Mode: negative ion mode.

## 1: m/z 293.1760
236.105 / 999 (C13H16O4-•); 221.154 / 592 (C14H21O2- (loss of C3H4O2)); 293.176 / 439 (C17H25O4- (precursor)); 275.201 / 78; 220.146 / 75; 71.012 / 67; 200.858 / 60
Interpretation: Ion C17H25O4-, likely [M-H]- of C17H26O4; structure open. Retention 85 s. Energy setting: 21.5.
Chance of each structure for C17H26O4 [M-H]-: 0.37 CC(C)(C)C1=CC(O)(CCC(=O)O)C=C(C(C)(C)C)C1=O | 0.04 CCOC(=O)C1=CC(O)(C(C)(C)C)C(=O)C(C(C)(C)C)=C1 | 0.04 (3,5-ditert-butyl-4-hydroxyphenyl) 3-hydroxypropanoate, CC(C)(C)c1cc(OC(=O)CCO)cc(C(C)(C)C)c1O | 0.55 none of these

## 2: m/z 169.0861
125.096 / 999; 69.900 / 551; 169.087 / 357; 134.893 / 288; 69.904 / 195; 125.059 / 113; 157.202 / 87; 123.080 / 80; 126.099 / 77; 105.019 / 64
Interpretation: Unknown. Retention 80 s. Energy setting: 21.5.

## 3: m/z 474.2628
277.217 / 999 (C18H29O2-); 474.263 / 291 (C23H41NO7P- (precursor))
Interpretation: [M-H]- of LPE 18:3, C23H42NO7P (rule-based lipid annotation). Retention 81 s. Energy setting: 21.5.

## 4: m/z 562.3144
502.294 / 999 (C25H45NO7P- (loss of C2H4O2)); 277.217 / 669 (C18H29O2-); 265.148 / 81; 502.368 / 47
Interpretation: Lipid: LPC 18:3 (C26H48NO7P, [M+HCOO]-). Retention 86 s. Energy setting: 21.5.

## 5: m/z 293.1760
236.105 / 999 (C13H16O4-•); 221.154 / 658 (C14H21O2- (loss of C3H4O2)); 293.176 / 415 (C17H25O4- (precursor)); 220.146 / 91; 71.012 / 84
Interpretation: Ion formula C17H25O4-; adduct and structure open. Retention 63 s. Energy setting: 21.5.

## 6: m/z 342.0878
134.046 / 999 (C4H8NO4-); 296.082 / 135 (C11H14N5O3S- (loss of CH2O2)); 327.112 / 30
Interpretation: Ion formula C12H16N5O5S-; adduct and structure open. Retention 63 s. Energy setting: 21.5.

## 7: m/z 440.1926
334.166 / 999 (C18H24NO5-); 394.189 / 194; 233.934 / 70; 220.210 / 69
Interpretation: Ion formula C21H30NO9-; adduct and structure open. Retention 86 s. Energy setting: 21.5.

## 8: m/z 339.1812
293.176 / 999 (C17H25O4- (loss of CH2O2)); 236.105 / 459 (C13H16O4-•); 190.858 / 187; 253.251 / 116
Interpretation: Ion formula C18H27O6-; adduct and structure open. Retention 77 s. Energy setting: 21.5.

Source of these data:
Organism or sample type: Solanum lycopersicum
MS platform: Thermo Q Exactive Plus Orbitrap
This injection: extract: isopropanol/chloroform/methanol lipid extraction; treatment: control (no waterlogging); strain: Moneymaker; material: roots; method: C30 reversed phase, negative mode
Study: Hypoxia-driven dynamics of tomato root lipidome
